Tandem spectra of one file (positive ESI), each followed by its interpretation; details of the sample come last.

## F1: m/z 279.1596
149.024 = 961 [C8H5O3+]
191.106 = 100 [C12H15O2+ (loss of C4H8O2)]
191.142 = 92 [C13H19O+ (loss of C3H4O3)]
219.102 = 102 [C13H15O3+ (loss of C3H8O)]
221.117 = 94 [C13H17O3+ (loss of C3H6O)]
229.924 = 204
233.153 = 93 [C15H21O2+ (loss of CH2O2)]
243.140 = 105 [C16H19O2+ (loss of 2 H2O)]
261.149 = 101 [C16H21O3+ (loss of H2O)]
279.158 = 1000 [C16H23O4+ (precursor)]
Assignment: Ion C16H23O4+, likely [M+H]+ of C16H22O4; structure open. Estimated probability 1.00. Retention time: 0.0 min.
Structure candidates for C16H22O4 [M+H]+, most likely first: 30% Dibutyl phthalate, CCCCOC(=O)c1ccccc1C(=O)OCCCC; 6% Octyl hydrogen phthalate, CCCCCCCCOC(=O)c1ccccc1C(=O)O; 4% Diisobutyl phthalate, CC(C)COC(=O)c1ccccc1C(=O)OCC(C)C; 4% MEHP, CCCCC(CC)COC(=O)c1ccccc1C(=O)O; 56% not listed

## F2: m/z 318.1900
97.065 = 418 [C6H9O+]
99.044 = 1000 [C5H7O2+]
101.060 = 119 [C5H9O2+]
113.060 = 57 [C6H9O2+]
115.076 = 326 [C6H11O2+]
123.080 = 88 [C8H11O+]
137.096 = 56 [C9H13O+]
141.090 = 60 [C8H13O2+]
157.086 = 537 [C8H13O3+]
318.191 = 270 [C15H28NO6+ (precursor)]
Assignment: Ion C15H28NO6+, likely [M+NH4]+ of C15H24O6; structure open. Estimated probability 0.93. Retention time: 0.2 min.

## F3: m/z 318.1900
97.065 = 394 [C6H9O+]
99.044 = 1000 [C5H7O2+]
101.060 = 73 [C5H9O2+]
113.060 = 75 [C6H9O2+]
115.075 = 325 [C6H11O2+]
123.081 = 66 [C8H11O+]
145.050 = 77 [C6H9O4+]
157.086 = 540 [C8H13O3+]
169.087 = 70 [C9H13O3+]
318.190 = 247 [C15H28NO6+ (precursor)]
Assignment: Ion C15H28NO6+, likely [M+NH4]+ of C15H24O6; structure open. Estimated probability 0.93. Retention time: 0.6 min.

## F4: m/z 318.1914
95.085 = 62 [C7H11+]
97.065 = 419 [C6H9O+]
99.044 = 1000 [C5H7O2+]
101.060 = 149 [C5H9O2+]
113.060 = 50 [C6H9O2+]
115.075 = 381 [C6H11O2+]
123.080 = 71 [C8H11O+]
150.975 = 61
157.086 = 462 [C8H13O3+]
169.087 = 56 [C9H13O3+]
Assignment: Ion C15H28NO6+, likely [M+NH4]+ of C15H24O6; structure open. Estimated probability 0.92. Retention time: 0.8 min.

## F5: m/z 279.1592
109.101 = 95 [C8H13+]
123.081 = 82 [C8H11O+]
137.096 = 121 [C9H13O+]
149.023 = 906 [C8H5O3+]
191.105 = 124
229.924 = 96
239.921 = 103
261.148 = 149 [C16H21O3+ (loss of H2O)]
261.184 = 96
279.157 = 1000 [C16H23O4+ (precursor)]
Assignment: Ion C16H23O4+, likely [M+H]+ of C16H22O4; structure open. Estimated probability 0.90. Retention time: 0.9 min.

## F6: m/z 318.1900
97.065 = 383 [C6H9O+]
99.044 = 1000 [C5H7O2+]
101.060 = 119 [C5H9O2+]
115.075 = 423 [C6H11O2+]
141.091 = 67 [C8H13O2+]
145.050 = 88 [C6H9O4+]
157.086 = 650 [C8H13O3+]
169.086 = 78 [C9H13O3+]
203.090 = 59
318.191 = 267 [C15H28NO6+ (precursor)]
Assignment: Ion C15H28NO6+, likely [M+NH4]+ of C15H24O6; structure open. Estimated probability 0.93. Retention time: 1.0 min.

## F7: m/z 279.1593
95.086 = 79 [C7H11+]
123.080 = 71 [C8H11O+]
137.096 = 106 [C9H13O+]
149.024 = 1000 [C8H5O3+]
229.924 = 95
243.139 = 70 [C16H19O2+ (loss of 2 H2O)]
261.148 = 101 [C16H21O3+ (loss of H2O)]
261.186 = 70
261.222 = 89
279.158 = 776 [C16H23O4+ (precursor)]
Assignment: Ion C16H23O4+, likely [M+H]+ of C16H22O4; structure open. Estimated probability 0.96. Retention time: 1.3 min.
Structure candidates for C16H22O4 [M+H]+, most likely first: 16% Dibutyl phthalate, CCCCOC(=O)c1ccccc1C(=O)OCCCC; 84% not listed

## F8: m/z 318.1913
95.085 = 64 [C7H11+]
97.065 = 467 [C6H9O+]
99.044 = 1000 [C5H7O2+]
101.060 = 110 [C5H9O2+]
115.075 = 346 [C6H11O2+]
123.080 = 66 [C8H11O+]
145.051 = 72 [C6H9O4+]
157.086 = 417 [C8H13O3+]
169.085 = 67 [C9H13O3+]
318.189 = 101 [C15H28NO6+ (precursor)]
Assignment: Ion C15H28NO6+, likely [M+NH4]+ of C15H24O6; structure open. Estimated probability 0.92. Retention time: 1.4 min.

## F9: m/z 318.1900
97.065 = 423 [C6H9O+]
99.044 = 1000 [C5H7O2+]
101.060 = 122 [C5H9O2+]
113.060 = 78 [C6H9O2+]
115.075 = 376 [C6H11O2+]
123.080 = 96 [C8H11O+]
141.091 = 73 [C8H13O2+]
157.086 = 639 [C8H13O3+]
169.087 = 78 [C9H13O3+]
318.191 = 223 [C15H28NO6+ (precursor)]
Assignment: Ion C15H28NO6+, likely [M+NH4]+ of C15H24O6; structure open. Estimated probability 0.92. Retention time: 1.8 min.

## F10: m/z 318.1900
97.065 = 412 [C6H9O+]
99.044 = 1000 [C5H7O2+]
101.060 = 126 [C5H9O2+]
109.065 = 84 [C7H9O+]
113.060 = 80 [C6H9O2+]
115.075 = 430 [C6H11O2+]
123.080 = 62 [C8H11O+]
157.086 = 639 [C8H13O3+]
169.087 = 92 [C9H13O3+]
318.190 = 276 [C15H28NO6+ (precursor)]
Assignment: Ion C15H28NO6+, likely [M+NH4]+ of C15H24O6; structure open. Estimated probability 0.93. Retention time: 2.0 min.

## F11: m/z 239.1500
133.086 = 1000 [C6H13O3+]
137.045 = 12
151.097 = 91 [C6H15O4+ (loss of C4H8O2)]
177.112 = 143 [C8H17O4+ (loss of C2H6O2)]
195.123 = 83 [C8H19O5+ (loss of C2H4O)]
239.150 = 379 [C10H23O6+ (precursor)]
Assignment: pentaethylene glycol, OCCOCCOCCOCCOCCO; C10H22O6, [M+H]+. No standard was run. Likely class: Organooxygen compounds. Estimated probability 0.93. Retention time: 2.4 min.
Structure candidates for C10H22O6 [M+H]+, most likely first: 93% pentaethylene glycol, OCCOCCOCCOCCOCCO; 7% not listed

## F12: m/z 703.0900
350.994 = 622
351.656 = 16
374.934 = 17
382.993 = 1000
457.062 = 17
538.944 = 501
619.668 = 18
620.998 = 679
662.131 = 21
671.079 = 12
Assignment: C21H24FN4O22+ fits the precursor and fragments; [M+H]+ of C21H23FN4O22. Structure not assigned. Retention time: 2.8 min.

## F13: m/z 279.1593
109.101 = 30
123.080 = 32
149.024 = 1000 [C8H5O3+]
159.118 = 20
186.102 = 20
201.046 = 34
233.116 = 27
261.149 = 48 [C16H21O3+ (loss of H2O)]
261.186 = 48
279.156 = 213
Assignment: Ion C16H23O4+, likely [M+H]+ of C16H22O4; structure open. Likely class: Benzene and substituted derivatives. Estimated probability 0.75. Retention time: 3.5 min.
Structure candidates for C16H22O4 [M+H]+, most likely first: 30% Dibutyl phthalate, CCCCOC(=O)c1ccccc1C(=O)OCCCC; 17% MEHP, CCCCC(CC)COC(=O)c1ccccc1C(=O)O; 13% Diisobutyl phthalate, CC(C)COC(=O)c1ccccc1C(=O)OCC(C)C; 6% Octyl hydrogen phthalate, CCCCCCCCOC(=O)c1ccccc1C(=O)O; 34% not listed

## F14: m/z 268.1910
98.096 = 21 [C6H12N+]
107.049 = 8
116.107 = 27 [C6H14NO+]
134.118 = 9
135.081 = 26 [C9H11O+]
156.139 = 53 [C9H18NO+]
174.149 = 174 [C9H20NO2+ (loss of C6H6O)]
192.139 = 8
250.181 = 246 [C15H24NO2+ (loss of H2O)]
268.191 = 1000 [C15H26NO3+ (precursor)]
Assignment: Ion C15H26NO3+, likely [M+H]+ of C15H25NO3; structure open. Estimated probability 0.99. Retention time: 3.5 min.
Structure candidates for C15H25NO3 [M+H]+, most likely first: 14% CC(O)CN(CC(C)O)CC(C)Oc1ccccc1 (in silico); 5% CC(O)CN(CC(C)O)C(C)COc1ccccc1 (in silico); 81% not listed

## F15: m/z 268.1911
98.096 = 21 [C6H12N+]
107.049 = 9
116.107 = 28 [C6H14NO+]
134.118 = 11 [C6H16NO2+]
135.081 = 35 [C9H11O+]
156.139 = 39 [C9H18NO+]
174.149 = 120 [C9H20NO2+ (loss of C6H6O)]
192.139 = 8
250.181 = 245 [C15H24NO2+ (loss of H2O)]
268.191 = 1000 [C15H26NO3+ (precursor)]
Assignment: Ion C15H26NO3+, likely [M+H]+ of C15H25NO3; structure open. Estimated probability 0.99. Retention time: 3.6 min.
Structure candidates for C15H25NO3 [M+H]+, most likely first: 14% CC(O)CN(CC(C)O)CC(C)Oc1ccccc1 (in silico); 5% CC(O)CN(CC(C)O)C(C)COc1ccccc1 (in silico); 81% not listed

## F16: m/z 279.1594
121.101 = 36
133.086 = 86
137.096 = 39
149.023 = 1000 [C8H5O3+]
195.123 = 44
233.117 = 34
261.148 = 39
261.184 = 47
261.221 = 33
279.157 = 207 [C16H23O4+ (precursor)]
Assignment: Ion C16H23O4+, likely [M+H]+ of C16H22O4; structure open. Estimated probability 0.74. Retention time: 3.7 min.
Structure candidates for C16H22O4 [M+H]+, most likely first: 30% Dibutyl phthalate, CCCCOC(=O)c1ccccc1C(=O)OCCCC; 17% MEHP, CCCCC(CC)COC(=O)c1ccccc1C(=O)O; 13% Diisobutyl phthalate, CC(C)COC(=O)c1ccccc1C(=O)OCC(C)C; 6% Octyl hydrogen phthalate, CCCCCCCCOC(=O)c1ccccc1C(=O)O; 34% not listed

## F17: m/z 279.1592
95.085 = 33 [C7H11+]
107.086 = 22
109.101 = 31 [C8H13+]
123.080 = 20 [C8H11O+]
137.096 = 27 [C9H13O+]
149.024 = 1000 [C8H5O3+]
151.112 = 21 [C10H15O+]
163.112 = 26
261.185 = 21
261.220 = 30
Assignment: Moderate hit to Dibutyl phthalate, CCCCOC(=O)c1ccccc1C(=O)OCCCC; C16H22O4 as [M+H]+. The formula is firmer than the structure. Retention time: 4.5 min.

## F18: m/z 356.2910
104.071 = 115 [C4H10NO2+]
128.082 = 53 [C5H10N3O+]
146.093 = 1000 [C5H12N3O2+]
228.233 = 31
356.291 = 696 [C19H38N3O3+ (precursor)]
Assignment: Ion C19H38N3O3+, likely [M+H]+ of C19H37N3O3; structure open. Estimated probability 0.98. Retention time: 8.2 min.
Structure candidates for C19H37N3O3 [M+H]+, most likely first: 15% CCCCCCCCCCCCCC(=O)NC(=N)N(C)CC(=O)OC (in silico); 85% not listed

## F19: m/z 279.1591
125.060 = 40 [C7H9O2+]
137.094 = 14
149.024 = 1000 [C8H5O3+]
163.908 = 12
184.923 = 18
240.226 = 13
274.306 = 13
279.156 = 29
Assignment: Ion C16H23O4+, likely [M+H]+ of C16H22O4; structure open. Estimated probability 0.96. Retention time: 8.4 min.
Structure candidates for C16H22O4 [M+H]+, most likely first: 30% Dibutyl phthalate, CCCCOC(=O)c1ccccc1C(=O)OCCCC; 6% Diisobutyl phthalate, CC(C)COC(=O)c1ccccc1C(=O)OCC(C)C; 4% Octyl hydrogen phthalate, CCCCCCCCOC(=O)c1ccccc1C(=O)O; 60% not listed

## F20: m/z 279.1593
95.086 = 20
104.980 = 14
124.841 = 12
149.024 = 1000 [C8H5O3+]
246.125 = 11
254.950 = 16
279.157 = 57 [C16H23O4+ (precursor)]
Assignment: Ion C16H23O4+, likely [M+H]+ of C16H22O4; structure open. Estimated probability 0.98. Retention time: 8.5 min.
Structure candidates for C16H22O4 [M+H]+, most likely first: 30% Dibutyl phthalate, CCCCOC(=O)c1ccccc1C(=O)OCCCC; 5% Octyl hydrogen phthalate, CCCCCCCCOC(=O)c1ccccc1C(=O)O; 4% Diisobutyl phthalate, CC(C)COC(=O)c1ccccc1C(=O)OCC(C)C; 61% not listed

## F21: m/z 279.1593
104.956 = 14
105.021 = 14
129.029 = 11
144.063 = 12
149.024 = 1000 [C8H5O3+]
155.193 = 13
273.826 = 14
279.157 = 45 [C16H23O4+ (precursor)]
Assignment: Ion C16H23O4+, likely [M+H]+ of C16H22O4; structure open. Estimated probability 0.95. Retention time: 9.8 min.
Structure candidates for C16H22O4 [M+H]+, most likely first: 21% Diisobutyl phthalate, CC(C)COC(=O)c1ccccc1C(=O)OCC(C)C; 6% Octyl hydrogen phthalate, CCCCCCCCOC(=O)c1ccccc1C(=O)O; 6% Dibutyl phthalate, CCCCOC(=O)c1ccccc1C(=O)OCCCC; 67% not listed

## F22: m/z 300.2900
90.091 = 40 [C4H12NO+]
95.086 = 7
255.232 = 606 [C16H31O2+ (loss of C2H7N)]
300.290 = 1000 [C18H38NO2+ (precursor)]
Assignment: Ion formula C18H38NO2+; adduct and structure open. Likely class: Fatty Acyls. Estimated probability 1.00. Retention time: 10.0 min.

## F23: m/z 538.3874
104.107 = 474 [C5H14NO+]
184.074 = 1000 [C5H15NO4P+]
258.111 = 29
355.321 = 35
461.303 = 11
520.377 = 118 [C27H55NO6P+ (loss of H2O)]
538.388 = 237 [C27H57NO7P+ (precursor)]
Assignment: lysophosphatidylcholine; LPC 19:0; C27H56NO7P; [M+H]+. The spectrum gives chain length, not branching or attachment site. Retention time: 10.0 min.

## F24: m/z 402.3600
98.096 = 9
116.107 = 8
156.139 = 62 [C9H18NO+]
174.149 = 642 [C9H20NO2+]
269.248 = 346 [C17H33O2+]
384.348 = 36 [C23H46NO3+ (loss of H2O)]
402.359 = 1000 [C23H48NO4+ (precursor)]
Assignment: Ion C23H48NO4+, likely [M+H]+ of C23H47NO4; structure open. Estimated probability 0.98. Retention time: 10.4 min.

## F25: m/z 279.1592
131.921 = 12
149.024 = 1000 [C8H5O3+]
153.917 = 13
228.057 = 12
242.099 = 14
257.018 = 13
279.157 = 43 [C16H23O4+ (precursor)]
Assignment: Ion C16H23O4+, likely [M+H]+ of C16H22O4; structure open. Likely class: Benzene and substituted derivatives. Estimated probability 0.95. Retention time: 10.7 min.
Structure candidates for C16H22O4 [M+H]+, most likely first: 21% Dibutyl phthalate, CCCCOC(=O)c1ccccc1C(=O)OCCCC; 6% Octyl hydrogen phthalate, CCCCCCCCOC(=O)c1ccccc1C(=O)O; 6% Diisobutyl phthalate, CC(C)COC(=O)c1ccccc1C(=O)OCC(C)C; 67% not listed

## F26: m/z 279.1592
149.024 = 1000 [C8H5O3+]
152.827 = 15
182.191 = 13
219.915 = 13
222.088 = 14
226.150 = 12
279.157 = 57 [C16H23O4+ (precursor)]
Assignment: Ion C16H23O4+, likely [M+H]+ of C16H22O4; structure open. Estimated probability 0.95. Retention time: 11.3 min.
Structure candidates for C16H22O4 [M+H]+, most likely first: 21% Dibutyl phthalate, CCCCOC(=O)c1ccccc1C(=O)OCCCC; 6% Diisobutyl phthalate, CC(C)COC(=O)c1ccccc1C(=O)OCC(C)C; 6% Octyl hydrogen phthalate, CCCCCCCCOC(=O)c1ccccc1C(=O)O; 67% not listed

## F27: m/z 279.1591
94.064 = 13
104.875 = 12
108.865 = 14
133.037 = 12
149.024 = 1000 [C8H5O3+]
161.948 = 13
202.815 = 15
226.204 = 13
267.779 = 12
279.157 = 34 [C16H23O4+ (precursor)]
Assignment: Ion C16H23O4+, likely [M+H]+ of C16H22O4; structure open. Likely class: Benzene and substituted derivatives. Estimated probability 0.93. Retention time: 11.7 min.
Structure candidates for C16H22O4 [M+H]+, most likely first: 21% Diisobutyl phthalate, CC(C)COC(=O)c1ccccc1C(=O)OCC(C)C; 6% Dibutyl phthalate, CCCCOC(=O)c1ccccc1C(=O)OCCCC; 6% Octyl hydrogen phthalate, CCCCCCCCOC(=O)c1ccccc1C(=O)O; 3% 2-Methyl butyl propyl phthalate, CCCOC(=O)c1ccccc1C(=O)OCC(C)CC; 64% not listed

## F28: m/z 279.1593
100.990 = 11
100.994 = 11
113.143 = 17
141.131 = 15
149.024 = 1000 [C8H5O3+]
226.777 = 14
269.800 = 13
279.157 = 34 [C16H23O4+ (precursor)]
Assignment: Ion C16H23O4+, likely [M+H]+ of C16H22O4; structure open. Estimated probability 0.95. Retention time: 11.9 min.
Structure candidates for C16H22O4 [M+H]+, most likely first: 21% Diisobutyl phthalate, CC(C)COC(=O)c1ccccc1C(=O)OCC(C)C; 6% Octyl hydrogen phthalate, CCCCCCCCOC(=O)c1ccccc1C(=O)O; 6% Dibutyl phthalate, CCCCOC(=O)c1ccccc1C(=O)OCCCC; 67% not listed

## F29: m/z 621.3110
215.144 = 144 [C15H19O+]
223.053 = 181 [C11H12O3P+]
271.207 = 258 [C19H27O+]
279.115 = 250
335.178 = 155
433.155 = 271 [C19H31O7P2+]
453.124 = 224 [C21H27O7P2+]
509.186 = 489 [C25H35O7P2+]
565.249 = 61 [C29H43O7P2+ (loss of C4H8)]
621.312 = 1000 [C33H51O7P2+ (precursor)]
Assignment: Ion C33H51O7P2+, likely [M+H]+ of C33H50O7P2; structure open. Estimated probability 0.96. Retention time: 12.0 min.
Structure candidates for C33H50O7P2 [M+H]+, most likely first: 30% CC(C)(C)c1ccc(OP2OCC3(CO2)COP(=O)(Oc2ccc(C(C)(C)C)cc2C(C)(C)C)OC3)c(C(C)(C)C)c1; 4% CC(C)(C)c1ccc(OP2(=O)OCC3(CO2)COP(=O)(c2ccc(C(C)(C)C)cc2C(C)(C)C)OC3)c(C(C)(C)C)c1 (in silico); 66% not listed

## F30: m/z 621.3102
215.143 = 129 [C15H19O+]
223.052 = 186 [C11H12O3P+]
271.206 = 249 [C19H27O+]
279.115 = 256
335.178 = 146
433.155 = 253 [C19H31O7P2+]
453.124 = 219 [C21H27O7P2+]
509.186 = 488 [C25H35O7P2+]
565.248 = 58 [C29H43O7P2+ (loss of C4H8)]
621.312 = 1000 [C33H51O7P2+ (precursor)]
Assignment: Ion C33H51O7P2+, likely [M+H]+ of C33H50O7P2; structure open. Estimated probability 0.96. Retention time: 12.1 min.
Structure candidates for C33H50O7P2 [M+H]+, most likely first: 30% CC(C)(C)c1ccc(OP2OCC3(CO2)COP(=O)(Oc2ccc(C(C)(C)C)cc2C(C)(C)C)OC3)c(C(C)(C)C)c1; 4% CC(C)(C)c1ccc(OP2(=O)OCC3(CO2)COP(=O)(c2ccc(C(C)(C)C)cc2C(C)(C)C)OC3)c(C(C)(C)C)c1 (in silico); 66% not listed

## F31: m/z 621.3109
215.144 = 161 [C15H19O+]
223.052 = 227 [C11H12O3P+]
271.206 = 313 [C19H27O+]
279.115 = 314
335.178 = 189
433.155 = 258 [C19H31O7P2+]
453.123 = 295 [C21H27O7P2+]
509.186 = 615 [C25H35O7P2+]
565.249 = 76 [C29H43O7P2+ (loss of C4H8)]
621.312 = 1000 [C33H51O7P2+ (precursor)]
Assignment: Ion C33H51O7P2+, likely [M+H]+ of C33H50O7P2; structure open. Likely class: Benzene and substituted derivatives. Estimated probability 0.96. Retention time: 12.3 min.
Structure candidates for C33H50O7P2 [M+H]+, most likely first: 30% CC(C)(C)c1ccc(OP2OCC3(CO2)COP(=O)(Oc2ccc(C(C)(C)C)cc2C(C)(C)C)OC3)c(C(C)(C)C)c1; 4% CC(C)(C)c1ccc(OP2(=O)OCC3(CO2)COP(=O)(c2ccc(C(C)(C)C)cc2C(C)(C)C)OC3)c(C(C)(C)C)c1 (in silico); 66% not listed

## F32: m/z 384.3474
95.086 = 6
156.139 = 260 [C9H18NO+]
174.149 = 26 [C9H20NO2+]
211.206 = 9
269.248 = 446 [C17H33O2+]
384.348 = 1000 [C23H46NO3+ (precursor)]
Assignment: Ion C23H46NO3+, likely [M+H]+ of C23H45NO3; structure open. Likely class: Fatty Acyls. Estimated probability 0.98. Retention time: 12.3 min.

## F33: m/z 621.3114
215.144 = 128 [C15H19O+]
223.052 = 173 [C11H12O3P+]
271.206 = 257 [C19H27O+]
279.115 = 232
335.178 = 147
377.092 = 51 [C15H23O7P2+]
433.154 = 197 [C19H31O7P2+]
453.123 = 202 [C21H27O7P2+]
509.186 = 435 [C25H35O7P2+]
621.312 = 1000 [C33H51O7P2+ (precursor)]
Assignment: Ion C33H51O7P2+, likely [M+H]+ of C33H50O7P2; structure open. Likely class: Benzene and substituted derivatives. Estimated probability 0.96. Retention time: 12.4 min.
Structure candidates for C33H50O7P2 [M+H]+, most likely first: 30% CC(C)(C)c1ccc(OP2OCC3(CO2)COP(=O)(Oc2ccc(C(C)(C)C)cc2C(C)(C)C)OC3)c(C(C)(C)C)c1; 4% CC(C)(C)c1ccc(OP2(=O)OCC3(CO2)COP(=O)(c2ccc(C(C)(C)C)cc2C(C)(C)C)OC3)c(C(C)(C)C)c1 (in silico); 66% not listed

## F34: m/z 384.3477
95.085 = 8
109.101 = 6
118.086 = 7
156.139 = 266 [C9H18NO+]
174.149 = 24 [C9H20NO2+]
211.206 = 6
269.248 = 474 [C17H33O2+]
384.348 = 1000 [C23H46NO3+ (precursor)]
Assignment: Ion C23H46NO3+, likely [M+H]+ of C23H45NO3; structure open. Estimated probability 0.98. Retention time: 12.4 min.

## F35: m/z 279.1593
103.928 = 12
106.063 = 11
133.940 = 11
145.811 = 12
149.024 = 1000 [C8H5O3+]
191.173 = 11
198.202 = 12
202.074 = 11
210.938 = 11
223.052 = 16
Assignment: Ion C16H23O4+, likely [M+H]+ of C16H22O4; structure open. Estimated probability 0.95. Retention time: 12.6 min.
Structure candidates for C16H22O4 [M+H]+, most likely first: 21% Diisobutyl phthalate, CC(C)COC(=O)c1ccccc1C(=O)OCC(C)C; 5% Octyl hydrogen phthalate, CCCCCCCCOC(=O)c1ccccc1C(=O)O; 5% Dibutyl phthalate, CCCCOC(=O)c1ccccc1C(=O)OCCCC; 69% not listed

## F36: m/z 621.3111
213.164 = 55 [C16H21+]
215.143 = 166 [C15H19O+]
223.052 = 178 [C11H12O3P+]
271.206 = 310 [C19H27O+]
279.115 = 272
335.178 = 194
433.154 = 263 [C19H31O7P2+]
453.123 = 220 [C21H27O7P2+]
509.185 = 471 [C25H35O7P2+]
621.311 = 1000 [C33H51O7P2+ (precursor)]
Assignment: Ion C33H51O7P2+, likely [M+H]+ of C33H50O7P2; structure open. Estimated probability 0.96. Retention time: 12.7 min.
Structure candidates for C33H50O7P2 [M+H]+, most likely first: 30% CC(C)(C)c1ccc(OP2OCC3(CO2)COP(=O)(Oc2ccc(C(C)(C)C)cc2C(C)(C)C)OC3)c(C(C)(C)C)c1; 4% CC(C)(C)c1ccc(OP2(=O)OCC3(CO2)COP(=O)(c2ccc(C(C)(C)C)cc2C(C)(C)C)OC3)c(C(C)(C)C)c1 (in silico); 66% not listed

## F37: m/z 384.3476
156.139 = 778 [C9H18NO+]
174.149 = 55 [C9H20NO2+]
269.248 = 245 [C17H33O2+]
384.348 = 1000 [C23H46NO3+ (precursor)]
Assignment: Ion C23H46NO3+, likely [M+H]+ of C23H45NO3; structure open. Estimated probability 0.90. Retention time: 13.2 min.

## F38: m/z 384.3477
156.139 = 297 [C9H18NO+]
174.149 = 23 [C9H20NO2+]
211.206 = 6
269.248 = 405 [C17H33O2+]
384.348 = 1000 [C23H46NO3+ (precursor)]
Assignment: Ion C23H46NO3+, likely [M+H]+ of C23H45NO3; structure open. Estimated probability 0.98. Retention time: 13.4 min.

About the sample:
Organism: Homo sapiens
MS platform: LTQ Velos ETD
Run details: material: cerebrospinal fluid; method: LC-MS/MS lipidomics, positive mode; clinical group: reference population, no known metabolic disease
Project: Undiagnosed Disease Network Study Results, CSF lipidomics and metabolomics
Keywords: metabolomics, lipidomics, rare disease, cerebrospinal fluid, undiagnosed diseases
